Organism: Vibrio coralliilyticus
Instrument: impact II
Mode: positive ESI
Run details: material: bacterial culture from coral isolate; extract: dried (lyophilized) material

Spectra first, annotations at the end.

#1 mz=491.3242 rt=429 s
70.066 | 9% <C4H8N+> / 72.080 | 17% <C4H10N+> / 86.096 | 100% <C5H12N+> / 87.100 | 7% / 104.053 | 5% /
120.080 | 23% <C8H10N+> / 166.086 | 5% <C9H12NO2+> / 199.181 | 25% <C11H23N2O+> / 227.176 | 22% <C12H23N2O2+> / 229.155 | 5% <C11H21N2O3+> /
263.140 | 13% <C17H17N3+•> / 265.154 | 30% <C14H21N2O3+> / 326.244 | 13% <C17H32N3O3+> / 491.321 | 8% <C26H43N4O5+ precursor>
#2 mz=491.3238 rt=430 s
70.065 | 12% <C4H8N+> / 72.081 | 17% <C4H10N+> / 86.096 | 100% <C5H12N+> / 87.099 | 6% / 120.081 | 20% <C8H10N+> /
166.087 | 7% <C9H12NO2+> / 185.165 | 6% <C10H21N2O+> / 199.180 | 24% <C11H23N2O+> / 227.175 | 28% <C12H23N2O2+> / 229.155 | 8% <C11H21N2O3+> /
263.141 | 14% <C17H17N3+•> / 265.155 | 27% <C14H21N2O3+> / 326.244 | 11% <C17H32N3O3+> / 491.322 | 8% <C26H43N4O5+ precursor>
#3 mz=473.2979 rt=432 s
70.064 | 14% <C4H8N+> / 72.081 | 21% <C4H10N+> / 86.096 | 100% <C5H12N+> / 120.081 | 11% <C8H10N+> / 129.102 | 8% <C6H13N2O+> /
146.118 | 18% <C7H16NO2+> / 187.107 | 20% <C8H15N2O3+> / 201.123 | 21% <C9H17N2O3+> / 215.102 | 11% <C9H15N2O4+> / 229.118 | 9% <C10H17N2O4+> /
245.187 | 11% <C15H23N3+•> / 259.201 | 37% <C13H27N2O3+> / 328.187 | 30% <C15H26N3O5+> / 329.186 | 8% <C19H25N2O3+>
#4 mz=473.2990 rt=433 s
70.065 | 16% <C4H8N+> / 72.080 | 27% <C4H10N+> / 84.081 | 8% <C5H10N+> / 86.096 | 100% <C5H12N+> / 120.081 | 11% <C8H10N+> /
129.101 | 9% <C6H13N2O+> / 146.117 | 17% <C7H16NO2+> / 187.108 | 26% <C8H15N2O3+> / 201.123 | 17% <C9H17N2O3+> / 215.102 | 11% <C9H15N2O4+> /
245.188 | 8% / 259.201 | 17% <C13H27N2O3+> / 328.187 | 20% <C15H26N3O5+> / 473.296 | 7% <C22H41N4O7+ precursor>
#5 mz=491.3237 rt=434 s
72.080 | 20% <C4H10N+> / 86.096 | 100% <C5H12N+> / 87.099 | 6% / 120.081 | 9% <C8H10N+> / 166.086 | 9% <C9H12NO2+> /
185.165 | 5% <C10H21N2O+> / 199.180 | 35% <C11H23N2O+> / 227.175 | 38% <C12H23N2O2+> / 228.179 | 4% / 265.154 | 44% <C14H21N2O3+> /
266.158 | 6% / 326.243 | 20% <C17H32N3O3+> / 491.321 | 12% <C26H43N4O5+ precursor>

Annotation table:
1 (491.3242): Likely formula C26H42N4O5 ([M+H]+, ion C26H43N4O5+). Class: Polypeptides.
Chance of each structure for C26H42N4O5 [M+H]+: CC(C)CC(N)C(=O)NC(CC(C)C)C(=O)NC(C(=O)NC(Cc1ccccc1)C(=O)O)C(C)C 0.13; CCC(C)C(NC(=O)C(N)CC(C)C)C(=O)NC(C(=O)NC(Cc1ccccc1)C(=O)O)C(C)C (in silico) 0.03; something else 0.84
2 (491.3238): Likely formula C26H42N4O5 ([M+H]+, ion C26H43N4O5+). Class: Polypeptides.
Chance of each structure for C26H42N4O5 [M+H]+: CC(C)CC(N)C(=O)NC(CC(C)C)C(=O)NC(C(=O)NC(Cc1ccccc1)C(=O)O)C(C)C 0.13; CCC(C)C(NC(=O)C(N)CC(C)C)C(=O)NC(C(=O)NC(Cc1ccccc1)C(=O)O)C(C)C (in silico) 0.03; something else 0.84
3 (473.2979): Likely formula C22H40N4O7 ([M+H]+, ion C22H41N4O7+). Class: Polypeptides.
4 (473.2990): Likely formula C22H40N4O7 ([M+H]+, ion C22H41N4O7+). Class: Polypeptides.
5 (491.3237): Likely formula C26H42N4O5 ([M+H]+, ion C26H43N4O5+). Class: Polypeptides.
Chance of each structure for C26H42N4O5 [M+H]+: CC(C)CC(N)C(=O)NC(CC(C)C)C(=O)NC(C(=O)NC(Cc1ccccc1)C(=O)O)C(C)C 0.13; CCC(C)C(NC(=O)C(N)CC(C)C)C(=O)NC(C(=O)NC(Cc1ccccc1)C(=O)O)C(C)C (in silico) 0.03; something else 0.84
